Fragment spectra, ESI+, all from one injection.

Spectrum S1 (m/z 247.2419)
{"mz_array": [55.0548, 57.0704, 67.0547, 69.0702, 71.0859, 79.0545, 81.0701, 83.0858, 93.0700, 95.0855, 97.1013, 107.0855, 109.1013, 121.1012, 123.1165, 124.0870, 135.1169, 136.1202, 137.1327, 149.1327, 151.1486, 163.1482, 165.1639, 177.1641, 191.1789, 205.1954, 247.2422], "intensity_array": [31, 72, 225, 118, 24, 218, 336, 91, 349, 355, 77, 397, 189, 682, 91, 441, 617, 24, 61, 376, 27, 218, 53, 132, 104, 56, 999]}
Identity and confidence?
The ion is C18H31+. Retention time: 478 s.
Annotated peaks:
55.0548 = C4H7+ loss of C14H24
57.0704 = C4H9+ loss of C14H22
67.0547 = C5H7+ loss of C13H24
69.0702 = C5H9+ loss of C13H22
79.0545 = C6H7+ loss of C12H24
81.0701 = C6H9+ loss of C12H22
83.0858 = C6H11+ loss of C12H20
93.0700 = C7H9+ loss of C11H22
95.0855 = C7H11+ loss of C11H20
97.1013 = C7H13+ loss of C11H18
107.0855 = C8H11+ loss of C10H20
109.1013 = C8H13+ loss of C10H18
121.1012 = C9H13+ loss of C9H18
123.1165 = C9H15+ loss of C9H16
135.1169 = C10H15+ loss of C8H16
137.1327 = C10H17+ loss of C8H14
149.1327 = C11H17+ loss of C7H14
163.1482 = C12H19+ loss of C6H12
165.1639 = C12H21+ loss of C6H10
177.1641 = C13H21+ loss of C5H10
191.1789 = C14H23+ loss of C4H8
205.1954 = C15H25+ loss of C3H6
247.2422 = C18H31+ (precursor)

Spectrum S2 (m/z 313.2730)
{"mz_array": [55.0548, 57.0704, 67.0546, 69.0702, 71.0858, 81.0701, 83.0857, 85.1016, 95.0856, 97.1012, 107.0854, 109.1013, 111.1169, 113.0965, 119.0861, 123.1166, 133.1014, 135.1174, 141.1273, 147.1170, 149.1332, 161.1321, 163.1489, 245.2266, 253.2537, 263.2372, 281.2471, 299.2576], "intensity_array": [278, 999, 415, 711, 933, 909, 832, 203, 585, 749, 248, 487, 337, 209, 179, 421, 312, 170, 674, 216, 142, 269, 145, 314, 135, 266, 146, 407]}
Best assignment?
The ion is C19H37O3+. Class: Fatty Acyls. Retention time: 487 s.
Annotated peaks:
55.0548 = C4H7+
57.0704 = C4H9+
67.0546 = C5H7+
69.0702 = C5H9+
71.0858 = C5H11+
81.0701 = C6H9+
83.0857 = C6H11+
85.1016 = C6H13+
95.0856 = C7H11+
97.1012 = C7H13+
107.0854 = C8H11+
109.1013 = C8H13+
111.1169 = C8H15+
113.0965 = C7H13O+
119.0861 = C9H11+ loss of C10H26O3
123.1166 = C9H15+ loss of C10H22O3
133.1014 = C10H13+ loss of C9H24O3
135.1174 = C10H15+ loss of C9H22O3
141.1273 = C9H17O+ loss of C10H20O2
147.1170 = C11H15+ loss of C8H22O3
149.1332 = C11H17+ loss of C8H20O3
161.1321 = C12H17+ loss of C7H20O3
163.1489 = C12H19+ loss of C7H18O3
245.2266 = C18H29+ loss of CH8O3
263.2372 = C18H31O+ loss of CH6O2
281.2471 = C18H33O2+ loss of CH4O
299.2576 = C18H35O3+ loss of CH2

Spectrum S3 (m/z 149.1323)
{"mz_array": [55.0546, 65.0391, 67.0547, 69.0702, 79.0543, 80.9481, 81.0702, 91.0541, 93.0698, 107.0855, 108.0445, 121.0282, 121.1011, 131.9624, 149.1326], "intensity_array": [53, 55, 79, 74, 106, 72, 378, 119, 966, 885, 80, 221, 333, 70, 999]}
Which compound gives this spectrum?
The ion is C11H17+. Retention time: 450 s.
Annotated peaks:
55.0546 = C4H7+ loss of C7H10
65.0391 = C5H5+ loss of C6H12
67.0547 = C5H7+ loss of C6H10
69.0702 = C5H9+ loss of C6H8
79.0543 = C6H7+ loss of C5H10
81.0702 = C6H9+ loss of C5H8
91.0541 = C7H7+ loss of C4H10
93.0698 = C7H9+ loss of C4H8
107.0855 = C8H11+ loss of C3H6
121.1011 = C9H13+ loss of C2H4
149.1326 = C11H17+ (precursor)

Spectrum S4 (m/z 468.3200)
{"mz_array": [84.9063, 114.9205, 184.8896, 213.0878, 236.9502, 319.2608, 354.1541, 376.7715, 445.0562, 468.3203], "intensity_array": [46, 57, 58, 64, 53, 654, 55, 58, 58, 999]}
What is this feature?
Unknown. Retention time: 475 s.

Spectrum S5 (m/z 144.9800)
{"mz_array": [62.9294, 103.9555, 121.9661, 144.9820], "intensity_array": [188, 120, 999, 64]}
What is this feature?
Unassigned. Retention time: 491 s.

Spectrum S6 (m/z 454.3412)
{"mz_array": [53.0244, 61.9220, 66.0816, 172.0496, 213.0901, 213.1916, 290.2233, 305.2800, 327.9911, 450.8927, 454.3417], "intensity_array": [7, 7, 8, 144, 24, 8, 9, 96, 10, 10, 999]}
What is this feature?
Not annotated. Retention time: 511 s.

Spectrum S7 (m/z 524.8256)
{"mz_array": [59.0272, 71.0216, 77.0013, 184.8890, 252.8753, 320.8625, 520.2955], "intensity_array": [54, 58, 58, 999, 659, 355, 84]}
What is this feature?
No confident match or formula. Retention time: 512 s.

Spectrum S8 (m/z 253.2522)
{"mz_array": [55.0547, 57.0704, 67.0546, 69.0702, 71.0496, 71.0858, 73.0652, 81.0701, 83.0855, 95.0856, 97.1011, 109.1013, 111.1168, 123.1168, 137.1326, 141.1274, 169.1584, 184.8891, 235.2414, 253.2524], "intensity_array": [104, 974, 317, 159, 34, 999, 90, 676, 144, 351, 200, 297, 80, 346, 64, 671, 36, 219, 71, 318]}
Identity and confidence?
The ion is C17H33O+. Class: Fatty Acyls. Retention time: 489 s.
Annotated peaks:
55.0547 = C4H7+ loss of C13H26O
57.0704 = C4H9+ loss of C13H24O
67.0546 = C5H7+ loss of C12H26O
69.0702 = C5H9+ loss of C12H24O
71.0858 = C5H11+ loss of C12H22O
73.0652 = C4H9O+ loss of C13H24
81.0701 = C6H9+ loss of C11H24O
83.0855 = C6H11+ loss of C11H22O
95.0856 = C7H11+ loss of C10H22O
97.1011 = C7H13+ loss of C10H20O
109.1013 = C8H13+ loss of C9H20O
111.1168 = C8H15+ loss of C9H18O
123.1168 = C9H15+ loss of C8H18O
137.1326 = C10H17+ loss of C7H16O
141.1274 = C9H17O+ loss of C8H16
235.2414 = C17H31+ loss of H2O
253.2524 = C17H33O+ (precursor)

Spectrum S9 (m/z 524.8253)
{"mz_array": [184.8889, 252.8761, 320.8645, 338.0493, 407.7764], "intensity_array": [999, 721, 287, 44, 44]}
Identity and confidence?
Unknown. Retention time: 543 s.

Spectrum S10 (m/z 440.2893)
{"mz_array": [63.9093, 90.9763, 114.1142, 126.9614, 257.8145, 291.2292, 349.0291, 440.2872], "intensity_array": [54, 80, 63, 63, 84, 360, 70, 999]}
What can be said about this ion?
No confident match or formula. Retention time: 502 s.

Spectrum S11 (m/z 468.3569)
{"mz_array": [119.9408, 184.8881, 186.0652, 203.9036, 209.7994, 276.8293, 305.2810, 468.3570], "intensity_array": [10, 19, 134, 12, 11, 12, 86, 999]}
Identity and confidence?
Unknown. Retention time: 524 s.

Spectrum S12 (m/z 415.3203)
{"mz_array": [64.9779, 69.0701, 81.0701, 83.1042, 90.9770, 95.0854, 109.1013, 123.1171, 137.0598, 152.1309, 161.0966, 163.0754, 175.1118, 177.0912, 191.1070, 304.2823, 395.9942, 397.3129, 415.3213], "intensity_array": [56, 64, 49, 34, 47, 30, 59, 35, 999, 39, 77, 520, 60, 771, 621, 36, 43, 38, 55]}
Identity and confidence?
The ion is C27H43O3+. Class: Prenol lipids. Retention time: 478 s.
Annotated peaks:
69.0701 = C5H9+
81.0701 = C6H9+
109.1013 = C8H13+
137.0598 = C8H9O2+
161.0966 = C11H13O+
163.0754 = C10H11O2+
175.1118 = C12H15O+
177.0912 = C11H13O2+
191.1070 = C12H15O2+
415.3213 = C27H43O3+ (precursor)

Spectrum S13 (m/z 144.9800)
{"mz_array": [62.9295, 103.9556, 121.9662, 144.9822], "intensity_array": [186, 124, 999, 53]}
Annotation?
No annotation. Retention time: 459 s.

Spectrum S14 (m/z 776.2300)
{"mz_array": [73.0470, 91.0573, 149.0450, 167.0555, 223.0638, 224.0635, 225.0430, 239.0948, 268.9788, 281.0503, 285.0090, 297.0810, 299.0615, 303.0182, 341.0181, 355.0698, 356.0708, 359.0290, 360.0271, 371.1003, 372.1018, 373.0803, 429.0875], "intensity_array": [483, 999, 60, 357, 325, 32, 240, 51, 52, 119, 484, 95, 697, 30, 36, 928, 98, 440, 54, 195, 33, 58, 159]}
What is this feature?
Unknown. Retention time: 577 s.

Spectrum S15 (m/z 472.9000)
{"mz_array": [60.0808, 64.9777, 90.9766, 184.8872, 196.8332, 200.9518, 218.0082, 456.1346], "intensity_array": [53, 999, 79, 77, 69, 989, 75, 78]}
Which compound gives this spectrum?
No confident match or formula. Retention time: 505 s.

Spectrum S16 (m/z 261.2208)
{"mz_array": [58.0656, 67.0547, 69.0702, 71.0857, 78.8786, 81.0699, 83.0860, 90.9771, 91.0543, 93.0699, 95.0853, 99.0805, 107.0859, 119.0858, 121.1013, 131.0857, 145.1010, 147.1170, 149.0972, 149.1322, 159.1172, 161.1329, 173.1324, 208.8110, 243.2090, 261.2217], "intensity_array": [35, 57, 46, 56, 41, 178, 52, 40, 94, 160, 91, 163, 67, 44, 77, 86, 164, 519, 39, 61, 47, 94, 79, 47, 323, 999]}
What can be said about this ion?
The ion is C18H29O+. Retention time: 465 s.
Annotated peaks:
67.0547 = C5H7+ loss of C13H22O
69.0702 = C5H9+ loss of C13H20O
71.0857 = C5H11+ loss of C13H18O
81.0699 = C6H9+ loss of C12H20O
83.0860 = C6H11+ loss of C12H18O
91.0543 = C7H7+ loss of C11H22O
93.0699 = C7H9+ loss of C11H20O
95.0853 = C7H11+ loss of C11H18O
99.0805 = C6H11O+ loss of C12H18
107.0859 = C8H11+ loss of C10H18O
119.0858 = C9H11+ loss of C9H18O
121.1013 = C9H13+ loss of C9H16O
131.0857 = C10H11+ loss of C8H18O
145.1010 = C11H13+ loss of C7H16O
147.1170 = C11H15+ loss of C7H14O
149.1322 = C11H17+ loss of C7H12O
159.1172 = C12H15+ loss of C6H14O
161.1329 = C12H17+ loss of C6H12O
173.1324 = C13H17+ loss of C5H12O
261.2217 = C18H29O+ (precursor)

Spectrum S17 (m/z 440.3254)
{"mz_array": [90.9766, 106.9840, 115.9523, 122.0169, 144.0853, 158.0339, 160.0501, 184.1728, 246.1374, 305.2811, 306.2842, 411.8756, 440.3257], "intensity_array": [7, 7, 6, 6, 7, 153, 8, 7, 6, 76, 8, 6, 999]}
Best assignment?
No confident match or formula. Retention time: 492 s.

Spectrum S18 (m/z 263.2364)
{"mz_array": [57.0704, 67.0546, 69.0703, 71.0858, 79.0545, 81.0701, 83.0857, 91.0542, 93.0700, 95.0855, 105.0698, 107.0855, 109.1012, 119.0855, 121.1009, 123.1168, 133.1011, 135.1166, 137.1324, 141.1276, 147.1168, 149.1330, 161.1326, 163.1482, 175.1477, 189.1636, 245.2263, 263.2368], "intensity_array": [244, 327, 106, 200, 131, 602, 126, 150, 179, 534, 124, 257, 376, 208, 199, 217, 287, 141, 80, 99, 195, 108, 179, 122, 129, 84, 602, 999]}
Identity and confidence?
The ion is C18H31O+. Class: Fatty Acyls. Retention time: 489 s.
Annotated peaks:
57.0704 = C4H9+
67.0546 = C5H7+ loss of C13H24O
69.0703 = C5H9+ loss of C13H22O
71.0858 = C5H11+ loss of C13H20O
79.0545 = C6H7+ loss of C12H24O
81.0701 = C6H9+ loss of C12H22O
83.0857 = C6H11+ loss of C12H20O
91.0542 = C7H7+ loss of C11H24O
93.0700 = C7H9+ loss of C11H22O
95.0855 = C7H11+ loss of C11H20O
105.0698 = C8H9+ loss of C10H22O
107.0855 = C8H11+ loss of C10H20O
109.1012 = C8H13+ loss of C10H18O
119.0855 = C9H11+ loss of C9H20O
121.1009 = C9H13+ loss of C9H18O
123.1168 = C9H15+ loss of C9H16O
133.1011 = C10H13+ loss of C8H18O
135.1166 = C10H15+ loss of C8H16O
137.1324 = C10H17+ loss of C8H14O
141.1276 = C9H17O+ loss of C9H14
147.1168 = C11H15+ loss of C7H16O
149.1330 = C11H17+ loss of C7H14O
161.1326 = C12H17+ loss of C6H14O
163.1482 = C12H19+ loss of C6H12O
175.1477 = C13H19+ loss of C5H12O
189.1636 = C14H21+ loss of C4H10O
245.2263 = C18H29+ loss of H2O
263.2368 = C18H31O+ (precursor)

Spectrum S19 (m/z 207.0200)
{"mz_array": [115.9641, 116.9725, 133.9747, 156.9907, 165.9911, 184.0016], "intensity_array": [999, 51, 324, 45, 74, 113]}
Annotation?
Unassigned. Retention time: 475 s.

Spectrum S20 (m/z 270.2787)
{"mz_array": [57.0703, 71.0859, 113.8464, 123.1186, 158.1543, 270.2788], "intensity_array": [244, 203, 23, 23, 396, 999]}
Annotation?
Ion C17H36NO+, likely [M+H]+ of C17H35NO; structure open. Retention time: 471 s.
Annotated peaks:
57.0703 = C4H9+
71.0859 = C5H11+ loss of C12H25NO
158.1543 = C9H20NO+ loss of C8H16
270.2788 = C17H36NO+ (precursor)
Possible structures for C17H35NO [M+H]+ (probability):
N,N-bis(2-ethylhexyl)formamide, CCCCC(CC)CN(C=O)CC(CC)CCCC, p=28%
N,N-dioctylformamide, CCCCCCCCN(C=O)CCCCCCCC, p=6%
N-octylnonanamide, CCCCCCCCNC(=O)CCCCCCCC, p=4%
something else, p=62%

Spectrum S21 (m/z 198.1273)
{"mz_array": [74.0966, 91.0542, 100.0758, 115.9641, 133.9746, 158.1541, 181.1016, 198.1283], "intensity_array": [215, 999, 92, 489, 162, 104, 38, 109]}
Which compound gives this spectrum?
The ion is C14H16N+. Class: Benzene and substituted derivatives. Retention time: 558 s.
Annotated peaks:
91.0542 = C7H7+ loss of C7H9N
198.1283 = C14H16N+ (precursor)

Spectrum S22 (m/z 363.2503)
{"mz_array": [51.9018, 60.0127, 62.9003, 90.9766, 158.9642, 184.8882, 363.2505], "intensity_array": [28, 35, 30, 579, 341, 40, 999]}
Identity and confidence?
Not annotated. Retention time: 491 s.

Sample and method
Source: Rattus norvegicus
Acquired on: Q Exactive
Preparation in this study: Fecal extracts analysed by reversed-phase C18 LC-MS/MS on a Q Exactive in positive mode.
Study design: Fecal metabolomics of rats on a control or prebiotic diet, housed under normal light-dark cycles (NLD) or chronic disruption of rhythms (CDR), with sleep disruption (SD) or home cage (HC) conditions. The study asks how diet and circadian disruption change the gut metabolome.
Sample: treatment: control diet; material: feces; setting: normal light-dark cycle
Data set: ONR Primary - Rat - fecal
Keywords: ONR, Stool, metabolomics, sleep, GNPS
